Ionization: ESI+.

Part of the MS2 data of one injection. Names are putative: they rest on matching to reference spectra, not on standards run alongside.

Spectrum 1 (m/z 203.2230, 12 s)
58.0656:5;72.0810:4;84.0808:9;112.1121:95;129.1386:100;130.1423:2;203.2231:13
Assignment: [M+H]+, C10H26N4, NCCCNCCCCNCCCN, Spermine [level 2]. (Organic nitrogen compounds / Organonitrogen compounds).
Fragment ions: 203.2231 C10H27N4+ (precursor); 129.1386 C7H17N2+ from *CCCCNCCCN; 84.0808 C5H10N+ (C5H17N3 lost); 72.0810 C4H10N+ (C6H17N3 lost); 58.0656 C3H8N+ (C7H19N3 lost)

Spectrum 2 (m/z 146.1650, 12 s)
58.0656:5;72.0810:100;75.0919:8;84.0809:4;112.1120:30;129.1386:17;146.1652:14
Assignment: [M+H]+, C7H19N3, NCCCCNCCCN, spermidine [level 2].
Fragment ions: 146.1652 C7H20N3+ (precursor); 129.1386 C7H17N2+ (NH3 lost); 75.0919 C3H11N2+ (C4H9N lost); 72.0810 C4H10N+ from *CCCCN; 58.0656 C3H8N+ (C4H12N2 lost)

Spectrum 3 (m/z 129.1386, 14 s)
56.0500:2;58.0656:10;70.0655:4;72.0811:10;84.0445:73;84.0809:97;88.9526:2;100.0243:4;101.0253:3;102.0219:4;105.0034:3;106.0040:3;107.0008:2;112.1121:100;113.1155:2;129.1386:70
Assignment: Composition C7H17N2+; not identified further. Possibly formed in the source. Estimated probability 1.00.
Fragment ions: 129.1386 C7H17N2+ (precursor); 112.1121 C7H14N+ (NH3 lost); 84.0809 C5H10N+ (C2H7N lost); 72.0811 C4H10N+ (C3H7N lost); 70.0655 C4H8N+ (C3H9N lost); 58.0656 C3H8N+ (C4H9N lost)

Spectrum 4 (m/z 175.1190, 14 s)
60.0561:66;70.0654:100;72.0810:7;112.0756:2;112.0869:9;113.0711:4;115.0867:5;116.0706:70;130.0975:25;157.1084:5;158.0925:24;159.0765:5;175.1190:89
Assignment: Neutral formula C6H14N4O2 ([M+H]+); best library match Arginine, SMILES N=C(N)NCCCC(N)C(=O)O.
Fragment ions: 175.1190 C6H15N4O2+ (precursor); 158.0925 C6H12N3O2+ (NH3 lost); 157.1084 C6H13N4O+ (H2O lost); 130.0975 C5H12N3O+ (CH3NO lost); 116.0706 C5H10NO2+ from *CCCC(N)C(=O)O; 115.0867 C5H11N2O+ (CH4N2O lost); 113.0711 C5H9N2O+ (CH6N2O lost); 112.0869 C5H10N3+ (CH5NO2 lost); 72.0810 C4H10N+ (C2H5N3O2 lost); 70.0654 C4H8N+ (C2H7N3O2 lost)

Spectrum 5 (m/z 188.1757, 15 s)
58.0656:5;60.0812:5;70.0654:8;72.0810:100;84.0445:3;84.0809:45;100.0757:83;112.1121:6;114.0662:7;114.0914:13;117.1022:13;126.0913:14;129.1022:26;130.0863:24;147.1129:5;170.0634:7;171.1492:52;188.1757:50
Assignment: Putatively N1-Acetylspermidine (C9H21N3O, [M+H]+): CC(=O)NCCCNCCCCN. Belongs to Organic acids and derivatives > Carboximidic acids and derivatives.
Fragment ions: 188.1757 C9H22N3O+ (precursor); 171.1492 C9H19N2O+ (NH3 lost); 129.1022 C6H13N2O+ from *CNCCCNC(C)=O; 117.1022 C5H13N2O+ from *NCCCNC(C)=O; 114.0914 C6H12NO+ (C3H10N2 lost); 112.1121 C7H14N+ (C2H8N2O lost); 100.0757 C5H10NO+ from *CCCNC(C)=O; 84.0809 C5H10N+ (C4H12N2O lost); 84.0445 C4H6NO+ (C5H16N2 lost); 72.0810 C4H10N+ from *CCCCN; 70.0654 C4H8N+ (C5H14N2O lost); 60.0812 C3H10N+ (C6H12N2O lost); 58.0656 C3H8N+ (C6H14N2O lost)

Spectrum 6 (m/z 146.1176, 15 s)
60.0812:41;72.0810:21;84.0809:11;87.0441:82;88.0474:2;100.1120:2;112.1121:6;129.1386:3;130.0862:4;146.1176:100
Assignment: Composition C7H16NO2+; not identified further. Estimated probability 1.00.
Fragment ions: 146.1176 C7H16NO2+ (precursor); 130.0862 C6H12NO2+ (CH4 lost); 87.0441 C4H7O2+ (C3H9N lost); 84.0809 C5H10N+ (C2H6O2 lost); 72.0810 C4H10N+ (C3H6O2 lost); 60.0812 C3H10N+ (C4H6O2 lost)

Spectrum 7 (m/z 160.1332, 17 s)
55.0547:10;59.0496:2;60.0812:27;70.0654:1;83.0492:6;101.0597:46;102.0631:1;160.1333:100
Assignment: Composition C8H18NO2+; not identified further. Estimated probability 1.00.
Fragment ions: 160.1333 C8H18NO2+ (precursor); 101.0597 C5H9O2+ (C3H9N lost); 83.0492 C5H7O+ (C3H11NO lost); 60.0812 C3H10N+ (C5H8O2 lost); 55.0547 C4H7+ (C4H11NO2 lost)

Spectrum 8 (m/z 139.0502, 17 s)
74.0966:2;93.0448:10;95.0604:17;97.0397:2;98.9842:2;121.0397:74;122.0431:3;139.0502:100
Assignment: Putatively Urocanic acid (C6H6N2O2, [M+H]+): O=C(O)C=Cc1c[nH]cn1. Compound class: Azoles.
Fragment ions: 139.0502 C6H7N2O2+ (precursor); 121.0397 C6H5N2O+ (H2O lost); 97.0397 C4H5N2O+ (C2H2O lost); 95.0604 C5H7N2+ (CO2 lost); 93.0448 C5H5N2+ (CH2O2 lost)

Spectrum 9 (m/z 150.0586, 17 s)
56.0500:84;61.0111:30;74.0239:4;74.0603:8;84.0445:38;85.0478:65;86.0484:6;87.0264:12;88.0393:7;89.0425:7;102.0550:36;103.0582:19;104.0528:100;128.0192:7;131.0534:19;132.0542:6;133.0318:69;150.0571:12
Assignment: [M+H]+ of C5H11NO2S. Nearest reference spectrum Methionine, CSCCC(N)C(=O)O; the fit is partial, so an isomer is as likely. Compound class: Organic acids and derivatives / Carboxylic acids and derivatives.
Fragment ions: 150.0571 C5H12NO2S+ (precursor); 133.0318 C5H9O2S+ (NH3 lost); 104.0528 C4H10NS+ (CH2O2 lost); 102.0550 C4H8NO2+ (CH4S lost); 87.0264 C4H7S+ (CH5NO2 lost); 84.0445 C4H6NO+ (CH6OS lost); 74.0603 C3H8NO+ (C2H4OS lost); 74.0239 C2H4NO2+ (C3H8S lost); 61.0111 C2H5S+ (C3H7NO2 lost); 56.0500 C3H6N+ (C2H6O2S lost)

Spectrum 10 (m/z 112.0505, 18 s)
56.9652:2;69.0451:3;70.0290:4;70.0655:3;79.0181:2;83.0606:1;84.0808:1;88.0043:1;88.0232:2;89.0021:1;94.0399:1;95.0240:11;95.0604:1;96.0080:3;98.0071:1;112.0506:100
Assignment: Ion C4H6N3O+, likely [M+H]+ of C4H5N3O; structure open. Likely class: Diazines. Estimated probability 0.99.
Possible structures for C4H5N3O [M+H]+ (probability): Cytosine, N=c1ccnc(O)[nH]1, p=38%; Isocytosine, Nc1nc(=O)cc[nH]1, p=17%; 1,3-dihydro-1,3,5-triazepin-2-one, O=C1NC=CN=CN1, p=6%; other, p=39%
Fragment ions: 112.0506 C4H6N3O+ (precursor); 95.0240 C4H3N2O+ (NH3 lost); 94.0399 C4H4N3+ (H2O lost); 70.0290 C3H4NO+ (CH2N2 lost); 69.0451 C3H5N2+ (HNCO lost)

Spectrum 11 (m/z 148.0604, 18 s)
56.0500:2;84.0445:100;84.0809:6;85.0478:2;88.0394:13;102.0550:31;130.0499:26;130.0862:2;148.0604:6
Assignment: glutamic acid, C5H9NO4, [M+H]+, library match (level 2). SMILES NC(CCC(=O)O)C(=O)O.
Fragment ions: 148.0604 C5H10NO4+ (precursor); 130.0499 C5H8NO3+ (H2O lost); 102.0550 C4H8NO2+ (CH2O2 lost); 84.0445 C4H6NO+ (CH2O2 + H2O lost); 56.0500 C3H6N+ (C2H4O4 lost)

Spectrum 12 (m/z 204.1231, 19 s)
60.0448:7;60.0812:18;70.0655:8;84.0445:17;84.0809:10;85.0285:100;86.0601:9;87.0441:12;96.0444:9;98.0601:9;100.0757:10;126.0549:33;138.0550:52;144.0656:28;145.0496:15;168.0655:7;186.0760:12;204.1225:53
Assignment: Composition C9H18NO4+; not identified further. Estimated probability 1.00.
Fragment ions: 204.1225 C9H18NO4+ (precursor); 145.0496 C6H9O4+ (C3H9N lost); 144.0656 C6H10NO3+ (C3H8O lost); 138.0550 C7H8NO2+ (C2H10O2 lost); 126.0549 C6H8NO2+ (C3H10O2 lost); 100.0757 C5H10NO+ (C4H8O3 lost); 98.0601 C5H8NO+ (C4H10O3 lost); 96.0444 C5H6NO+ (C4H12O3 lost); 87.0441 C4H7O2+ (C5H11NO2 lost); 86.0601 C4H8NO+ (C5H10O3 lost); 85.0285 C4H5O2+ (C5H13NO2 lost); 84.0809 C5H10N+ (C4H8O4 lost); 84.0445 C4H6NO+ (C5H12O3 lost); 70.0655 C4H8N+ (C5H10O4 lost); 60.0812 C3H10N+ (C6H8O4 lost); 60.0448 C2H6NO+ (C7H12O3 lost)

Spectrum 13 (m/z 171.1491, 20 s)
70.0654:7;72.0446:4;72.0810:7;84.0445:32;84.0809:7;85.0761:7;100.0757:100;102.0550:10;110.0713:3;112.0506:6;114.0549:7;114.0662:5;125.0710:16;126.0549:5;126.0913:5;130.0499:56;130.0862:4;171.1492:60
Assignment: Composition C9H19N2O+; not identified further. Estimated probability 0.98.
Fragment ions: 171.1492 C9H19N2O+ (precursor); 126.0913 C7H12NO+ (C2H7N lost); 100.0757 C5H10NO+ (C4H9N lost); 85.0761 C4H9N2+ (C5H10O lost); 84.0809 C5H10N+ (C4H9NO lost); 84.0445 C4H6NO+ (C5H13N lost); 72.0810 C4H10N+ (C5H9NO lost); 70.0654 C4H8N+ (C5H11NO lost)

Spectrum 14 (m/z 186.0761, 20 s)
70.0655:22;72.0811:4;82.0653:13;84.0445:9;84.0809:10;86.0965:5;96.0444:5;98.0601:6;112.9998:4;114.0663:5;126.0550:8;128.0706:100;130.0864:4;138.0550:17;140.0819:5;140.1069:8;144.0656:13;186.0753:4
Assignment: Composition C8H12NO4+; not identified further. Estimated probability 1.00.
Fragment ions: 186.0753 C8H12NO4+ (precursor); 144.0656 C6H10NO3+ (C2H2O lost); 138.0550 C7H8NO2+ (CH4O2 lost); 128.0706 C6H10NO2+ (C2H2O2 lost); 126.0550 C6H8NO2+ (C2H4O2 lost); 98.0601 C5H8NO+ (C3H4O3 lost); 96.0444 C5H6NO+ (C3H6O3 lost); 86.0965 C5H12N+ (C3O4 lost); 84.0809 C5H10N+ (C3H2O4 lost); 84.0445 C4H6NO+ (C4H6O3 lost); 82.0653 C5H8N+ (C3H4O4 lost); 72.0811 C4H10N+ (C4H2O4 lost); 70.0655 C4H8N+ (C4H4O4 lost)

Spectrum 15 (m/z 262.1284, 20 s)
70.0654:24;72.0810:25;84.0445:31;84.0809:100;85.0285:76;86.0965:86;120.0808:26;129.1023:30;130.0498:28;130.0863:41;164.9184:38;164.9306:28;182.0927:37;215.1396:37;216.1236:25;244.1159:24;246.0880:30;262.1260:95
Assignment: Level 3: CAR 4:1;O2 | C11H19NO6 | [M+H]+.
Fragment ions: 262.1260 C11H20NO6+ (precursor); 216.1236 C10H18NO4+ (CH2O2 lost); 130.0863 C6H12NO2+ (C5H8O4 lost); 130.0498 C5H8NO3+ (C6H12O3 lost); 120.0808 C8H10N+ (C3H10O6 lost); 86.0965 C5H12N+ (C6H8O6 lost); 85.0285 C4H5O2+ (C7H15NO4 lost); 84.0809 C5H10N+ (C6H10O6 lost); 84.0445 C4H6NO+ (C7H14O5 lost); 72.0810 C4H10N+ (C7H10O6 lost); 70.0654 C4H8N+ (C7H12O6 lost)

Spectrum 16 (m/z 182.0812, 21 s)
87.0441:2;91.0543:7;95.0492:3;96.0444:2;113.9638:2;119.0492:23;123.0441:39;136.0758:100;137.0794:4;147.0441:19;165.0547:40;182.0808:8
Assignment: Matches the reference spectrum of Tyrosine. Formula C9H11NO3, ion [M+H]+, structure NC(Cc1ccc(O)cc1)C(=O)O. Compound class: Organic acids and derivatives > Carboxylic acids and derivatives.
Fragment ions: 182.0808 C9H12NO3+ (precursor); 165.0547 C9H9O3+ (NH3 lost); 147.0441 C9H7O2+ (H2O + NH3 lost); 136.0758 C8H10NO+ (CH2O2 lost); 123.0441 C7H7O2+ (C2H5NO lost); 119.0492 C8H7O+ (CH5NO2 lost); 95.0492 C6H7O+ (C3H5NO2 lost); 91.0543 C7H7+ (C2H5NO3 lost)

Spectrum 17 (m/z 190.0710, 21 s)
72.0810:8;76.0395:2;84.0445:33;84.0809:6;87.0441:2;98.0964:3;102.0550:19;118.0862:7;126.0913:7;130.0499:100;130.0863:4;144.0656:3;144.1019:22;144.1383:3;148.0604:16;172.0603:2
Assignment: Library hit: N-acetyl-dl-glutamic acid; C7H11NO5; [M+H]+; C(CC(NC(C)=O)C(=O)O)C(=O)O. (Organic acids and derivatives / Carboxylic acids and derivatives).
Fragment ions: 172.0603 C7H10NO4+ (H2O lost); 148.0604 C5H10NO4+ (C2H2O lost); 144.0656 C6H10NO3+ (CH2O2 lost); 130.0499 C5H8NO3+ from *CC(NC(C)=O)C(=O)O; 118.0862 C5H12NO2+ (C2O3 lost); 102.0550 C4H8NO2+ (C3H4O3 lost); 84.0809 C5H10N+ (C2H2O5 lost); 84.0445 C4H6NO+ (C3H6O4 lost); 72.0810 C4H10N+ (C3H2O5 lost)

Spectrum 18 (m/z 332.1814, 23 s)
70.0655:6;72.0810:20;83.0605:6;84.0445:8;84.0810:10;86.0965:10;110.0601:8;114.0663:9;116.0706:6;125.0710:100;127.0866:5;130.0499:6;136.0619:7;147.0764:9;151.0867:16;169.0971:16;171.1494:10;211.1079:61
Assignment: Ion C14H26N3O6+, likely [M+H]+ of C14H25N3O6; structure open. Estimated probability 0.74.
Fragment ions: 211.1079 C10H15N2O3+ (C4H11NO3 lost); 171.1494 C9H19N2O+ (C5H7NO5 lost); 169.0971 C8H13N2O2+ (C6H13NO4 lost); 151.0867 C8H11N2O+ (C6H15NO5 lost); 147.0764 C5H11N2O3+ (C9H15NO3 lost); 130.0499 C5H8NO3+; 127.0866 C6H11N2O+; 125.0710 C6H9N2O+; 116.0706 C5H10NO2+; 114.0663 C4H8N3O+; 110.0601 C6H8NO+; 86.0965 C5H12N+; 84.0810 C5H10N+; 84.0445 C4H6NO+; 83.0605 C4H7N2+; 72.0810 C4H10N+; 70.0655 C4H8N+

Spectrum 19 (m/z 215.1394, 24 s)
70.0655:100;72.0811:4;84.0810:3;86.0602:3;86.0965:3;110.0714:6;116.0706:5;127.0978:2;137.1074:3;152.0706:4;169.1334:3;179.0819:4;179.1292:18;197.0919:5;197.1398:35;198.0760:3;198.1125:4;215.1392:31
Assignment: Ion C10H19N2O3+, likely [M+H]+ of C10H18N2O3; structure open. Likely class: Carboxylic acids and derivatives. Estimated probability 0.99.
Possible structures for C10H18N2O3 [M+H]+ (probability): H-Pro-Val-OH, CC(C)C(NC(=O)C1CCCN1)C(=O)O, p=24%; other, p=76%
Fragment ions: 215.1392 C10H19N2O3+ (precursor); 116.0706 C5H10NO2+ (C5H9NO lost); 70.0655 C4H8N+ (C6H11NO3 lost)

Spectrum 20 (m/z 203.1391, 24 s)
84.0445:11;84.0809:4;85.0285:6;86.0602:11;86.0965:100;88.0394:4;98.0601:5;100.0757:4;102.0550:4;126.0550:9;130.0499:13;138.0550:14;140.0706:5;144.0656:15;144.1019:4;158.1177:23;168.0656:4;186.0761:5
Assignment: Ion C9H19N2O3+, likely [M+H]+ of C9H18N2O3; structure open. Estimated probability 0.95.
Possible structures for C9H18N2O3 [M+H]+ (probability): Leu-ala, CC(C)CC(N)C(=O)NC(C)C(=O)O, p=21%; H-ile-ala-oh, CCC(C)C(N)C(=O)NC(C)C(=O)O, p=6%; other, p=73%
Fragment ions: 158.1177 C8H16NO2+ (CH3NO lost); 144.1019 C7H14NO2+ (C2H5NO lost); 144.0656 C6H10NO3+ (C3H9N lost); 140.0706 C7H10NO2+ (C2H9NO lost); 130.0499 C5H8NO3+ (C4H11N lost); 126.0550 C6H8NO2+ (C3H11NO lost); 100.0757 C5H10NO+ (C4H9NO2 lost); 98.0601 C5H8NO+ (C4H11NO2 lost); 88.0394 C3H6NO2+ (C6H13NO lost); 86.0965 C5H12N+ (C4H7NO3 lost); 86.0602 C4H8NO+ (C5H11NO2 lost); 85.0285 C4H5O2+ (C5H14N2O lost); 84.0809 C5H10N+ (C4H9NO3 lost); 84.0445 C4H6NO+ (C5H13NO2 lost)

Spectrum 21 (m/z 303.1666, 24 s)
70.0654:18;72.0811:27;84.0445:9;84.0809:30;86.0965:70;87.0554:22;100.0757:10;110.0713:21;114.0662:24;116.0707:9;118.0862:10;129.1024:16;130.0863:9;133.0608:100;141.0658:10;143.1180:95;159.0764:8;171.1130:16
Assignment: Ion C12H23N4O5+, likely [M+H]+ of C12H22N4O5; structure open. Likely class: Polypeptides. Estimated probability 0.96.
Fragment ions: 171.1130 C8H15N2O2+ (C4H8N2O3 lost); 159.0764 C6H11N2O3+ (C6H12N2O2 lost); 143.1180 C7H15N2O+ (C5H8N2O4 lost); 141.0658 C6H9N2O2+ (C6H14N2O3 lost); 133.0608 C4H9N2O3+ (C8H14N2O2 lost); 130.0863 C6H12NO2+ (C6H11N3O3 lost); 129.1024 C6H13N2O+ (C6H10N2O4 lost); 118.0862 C5H12NO2+ (C7H11N3O3 lost); 116.0707 C5H10NO2+ (C7H13N3O3 lost); 114.0662 C4H8N3O+ (C8H15NO4 lost); 110.0713 C5H8N3+ (C7H15NO5 lost); 100.0757 C5H10NO+; 87.0554 C3H7N2O+; 86.0965 C5H12N+; 84.0809 C5H10N+; 84.0445 C4H6NO+; 72.0811 C4H10N+; 70.0654 C4H8N+

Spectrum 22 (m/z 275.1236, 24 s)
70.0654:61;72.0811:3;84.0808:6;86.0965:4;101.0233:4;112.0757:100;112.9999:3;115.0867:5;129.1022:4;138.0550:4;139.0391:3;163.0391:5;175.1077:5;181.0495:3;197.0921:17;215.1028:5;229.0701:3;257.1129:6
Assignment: Ion C11H19N2O6+, likely [M+H]+ of C11H18N2O6; structure open. Likely class: Carboxylic acids and derivatives. Estimated probability 0.99.
Possible structures for C11H18N2O6 [M+H]+ (probability): CC(=O)NCCCC(NC(=O)CCC(=O)O)C(=O)O (in silico), p=11%; CC(=O)NC(CCCNC(=O)CCC(=O)O)C(=O)O (in silico), p=6%; other, p=83%
Fragment ions: 257.1129 C11H17N2O5+ (H2O lost); 215.1028 C9H15N2O4+ (C2H4O2 lost); 197.0921 C9H13N2O3+ (C2H6O3 lost); 175.1077 C7H15N2O3+ (C4H4O3 lost); 163.0391 C9H7O3+ (C2H12N2O3 lost); 138.0550 C7H8NO2+ (C4H11NO4 lost); 129.1022 C6H13N2O+ (C5H6O5 lost); 115.0867 C5H11N2O+ (C6H8O5 lost); 112.0757 C6H10NO+ (C5H9NO5 lost); 86.0965 C5H12N+ (C6H7NO6 lost); 84.0808 C5H10N+ (C6H9NO6 lost); 70.0654 C4H8N+

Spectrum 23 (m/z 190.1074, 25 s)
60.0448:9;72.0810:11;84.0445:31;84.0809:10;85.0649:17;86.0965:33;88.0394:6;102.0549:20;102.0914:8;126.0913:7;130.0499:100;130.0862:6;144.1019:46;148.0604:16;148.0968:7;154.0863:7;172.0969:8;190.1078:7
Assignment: Composition C8H16NO4+; not identified further. Estimated probability 1.00.
Fragment ions: 190.1078 C8H16NO4+ (precursor); 172.0969 C8H14NO3+ (H2O lost); 154.0863 C8H12NO2+ (2 H2O lost); 148.0968 C6H14NO3+ (C2H2O lost); 148.0604 C5H10NO4+ (C3H6 lost); 144.1019 C7H14NO2+ (CH2O2 lost); 130.0862 C6H12NO2+ (C2H4O2 lost); 130.0499 C5H8NO3+ (C3H8O lost); 126.0913 C7H12NO+ (CH2O2 + H2O lost); 102.0914 C5H12NO+ (C3H4O3 lost); 102.0549 C4H8NO2+ (C4H8O2 lost); 88.0394 C3H6NO2+ (C5H10O2 lost); 86.0965 C5H12N+ (C3H4O4 lost); 85.0649 C5H9O+ (C3H7NO3 lost); 84.0809 C5H10N+ (C3H6O4 lost); 84.0445 C4H6NO+ (C4H10O3 lost); 72.0810 C4H10N+ (C4H6O4 lost); 60.0448 C2H6NO+ (C6H10O3 lost)

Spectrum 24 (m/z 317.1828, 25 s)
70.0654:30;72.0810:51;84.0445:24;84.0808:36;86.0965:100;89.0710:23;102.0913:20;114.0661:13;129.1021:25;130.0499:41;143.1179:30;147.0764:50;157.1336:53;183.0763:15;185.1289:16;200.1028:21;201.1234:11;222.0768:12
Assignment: Ion C13H25N4O5+, likely [M+H]+ of C13H24N4O5; structure open. Estimated probability 0.95.
Fragment ions: 201.1234 C9H17N2O3+ (C4H8N2O2 lost); 200.1028 C8H14N3O3+ (C5H11NO2 lost); 185.1289 C9H17N2O2+ (C4H8N2O3 lost); 183.0763 C8H11N2O3+ (C5H14N2O2 lost); 157.1336 C8H17N2O+ (C5H8N2O4 lost); 147.0764 C5H11N2O3+ (C8H14N2O2 lost); 143.1179 C7H15N2O+ (C6H10N2O4 lost); 130.0499 C5H8NO3+ (C8H17N3O2 lost); 129.1021 C6H13N2O+ (C7H12N2O4 lost); 114.0661 C4H8N3O+; 102.0913 C5H12NO+; 89.0710 C3H9N2O+; 86.0965 C5H12N+; 84.0808 C5H10N+; 84.0445 C4H6NO+; 72.0810 C4H10N+; 70.0654 C4H8N+

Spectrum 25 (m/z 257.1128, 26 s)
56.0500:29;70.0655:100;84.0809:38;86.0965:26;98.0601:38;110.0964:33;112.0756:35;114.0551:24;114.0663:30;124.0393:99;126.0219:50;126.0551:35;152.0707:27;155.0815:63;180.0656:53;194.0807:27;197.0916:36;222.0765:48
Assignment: Composition C11H17N2O5+; not identified further. Estimated probability 0.99.
Fragment ions: 222.0765 C11H12NO4+ (H2O + NH3 lost); 197.0916 C9H13N2O3+ (C2H4O2 lost); 194.0807 C10H12NO3+ (CH5NO2 lost); 180.0656 C9H10NO3+ (C2H7NO2 lost); 155.0815 C7H11N2O2+ (C4H6O3 lost); 152.0707 C8H10NO2+ (C3H7NO3 lost); 126.0551 C6H8NO2+ (C5H9NO3 lost); 124.0393 C6H6NO2+ (C5H11NO3 lost); 114.0551 C5H8NO2+ (C6H9NO3 lost); 112.0756 C6H10NO+ (C5H7NO4 lost); 110.0964 C7H12N+ (C4H5NO5 lost); 98.0601 C5H8NO+ (C6H9NO4 lost); 86.0965 C5H12N+ (C6H5NO5 lost); 84.0809 C5H10N+ (C6H7NO5 lost); 70.0655 C4H8N+ (C7H9NO5 lost); 56.0500 C3H6N+

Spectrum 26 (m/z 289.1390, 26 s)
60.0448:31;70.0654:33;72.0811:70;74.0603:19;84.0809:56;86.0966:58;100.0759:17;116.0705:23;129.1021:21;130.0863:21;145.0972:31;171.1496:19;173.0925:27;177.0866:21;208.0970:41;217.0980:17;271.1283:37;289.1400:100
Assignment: Composition C12H21N2O6+; not identified further. Likely class: Carboxylic acids and derivatives. Estimated probability 0.97.
Fragment ions: 289.1400 C12H21N2O6+ (precursor); 271.1283 C12H19N2O5+ (H2O lost); 217.0980 C12H13N2O2+ (H8O4 lost); 208.0970 C11H14NO3+ (CH7NO3 lost); 177.0866 C6H13N2O4+ (C6H8O2 lost); 173.0925 C7H13N2O3+ (C5H8O3 lost); 171.1496 C9H19N2O+ (C3H2O5 lost); 145.0972 C6H13N2O2+ (C6H8O4 lost); 130.0863 C6H12NO2+ (C6H9NO4 lost); 129.1021 C6H13N2O+ (C6H8O5 lost); 116.0705 C5H10NO2+ (C7H11NO4 lost); 100.0759 C5H10NO+ (C7H11NO5 lost); 86.0966 C5H12N+; 84.0809 C5H10N+; 74.0603 C3H8NO+; 72.0811 C4H10N+; 70.0654 C4H8N+; 60.0448 C2H6NO+

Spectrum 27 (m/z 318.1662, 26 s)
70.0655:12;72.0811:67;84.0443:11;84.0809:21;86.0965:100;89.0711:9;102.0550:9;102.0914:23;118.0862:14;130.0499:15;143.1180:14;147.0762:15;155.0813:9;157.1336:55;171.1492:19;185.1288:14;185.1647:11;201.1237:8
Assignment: Ion C13H24N3O6+, likely [M+H]+ of C13H23N3O6; structure open. Estimated probability 0.96.
Fragment ions: 201.1237 C9H17N2O3+ (C4H7NO3 lost); 185.1647 C10H21N2O+ (C3H3NO5 lost); 185.1288 C9H17N2O2+ (C4H7NO4 lost); 171.1492 C9H19N2O+ (C4H5NO5 lost); 157.1336 C8H17N2O+ (C5H7NO5 lost); 155.0813 C7H11N2O2+ (C6H13NO4 lost); 147.0762 C5H11N2O3+ (C8H13NO3 lost); 143.1180 C7H15N2O+ (C6H9NO5 lost); 130.0499 C5H8NO3+ (C8H16N2O3 lost); 118.0862 C5H12NO2+; 102.0914 C5H12NO+; 102.0550 C4H8NO2+; 89.0711 C3H9N2O+; 86.0965 C5H12N+; 84.0809 C5H10N+; 84.0443 C4H6NO+; 72.0811 C4H10N+; 70.0655 C4H8N+

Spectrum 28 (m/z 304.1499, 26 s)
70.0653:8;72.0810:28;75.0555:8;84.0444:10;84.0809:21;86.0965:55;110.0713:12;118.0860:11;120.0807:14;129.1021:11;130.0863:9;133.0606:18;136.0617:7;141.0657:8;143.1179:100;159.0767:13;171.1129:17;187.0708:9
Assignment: Ion C12H22N3O6+, likely [M+H]+ of C12H21N3O6; structure open. Estimated probability 0.98.
Possible structures for C12H21N3O6 [M+H]+ (probability): Gly-Ile-Asp, CCC(C)C(NC(=O)CN)C(=O)NC(CC(=O)O)C(=O)O, p=9%; Gly-Leu-Asp, CC(C)CC(NC(=O)CN)C(=O)NC(CC(=O)O)C(=O)O, p=4%; other, p=87%
Fragment ions: 187.0708 C7H11N2O4+ (C5H11NO2 lost); 171.1129 C8H15N2O2+ (C4H7NO4 lost); 159.0767 C6H11N2O3+ (C6H11NO3 lost); 143.1179 C7H15N2O+ (C5H7NO5 lost); 141.0657 C6H9N2O2+ (C6H13NO4 lost); 133.0606 C4H9N2O3+ (C8H13NO3 lost); 130.0863 C6H12NO2+ (C6H10N2O4 lost); 129.1021 C6H13N2O+ (C6H9NO5 lost); 120.0807 C8H10N+ (C4H12N2O6 lost); 118.0860 C5H12NO2+ (C7H10N2O4 lost); 110.0713 C5H8N3+ (C7H14O6 lost); 86.0965 C5H12N+; 84.0809 C5H10N+; 84.0444 C4H6NO+; 75.0555 C2H7N2O+; 72.0810 C4H10N+; 70.0653 C4H8N+

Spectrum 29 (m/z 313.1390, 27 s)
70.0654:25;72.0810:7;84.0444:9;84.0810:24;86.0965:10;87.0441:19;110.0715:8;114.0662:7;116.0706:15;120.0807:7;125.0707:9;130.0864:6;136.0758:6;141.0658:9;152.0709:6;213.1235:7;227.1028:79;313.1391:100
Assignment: Tentative composition C14H21N2O6+. Estimated probability 0.64.
Fragment ions: 313.1391 C14H21N2O6+ (precursor); 227.1028 C10H15N2O4+ (C4H6O2 lost); 213.1235 C10H17N2O3+ (C4H4O3 lost); 152.0709 C8H10NO2+ (C6H11NO4 lost); 141.0658 C6H9N2O2+ (C8H12O4 lost); 136.0758 C8H10NO+ (C6H11NO5 lost); 130.0864 C6H12NO2+ (C8H9NO4 lost); 125.0707 C6H9N2O+ (C8H12O5 lost); 120.0807 C8H10N+ (C6H11NO6 lost); 116.0706 C5H10NO2+ (C9H11NO4 lost); 87.0441 C4H7O2+; 86.0965 C5H12N+; 84.0810 C5H10N+; 84.0444 C4H6NO+; 72.0810 C4H10N+; 70.0654 C4H8N+
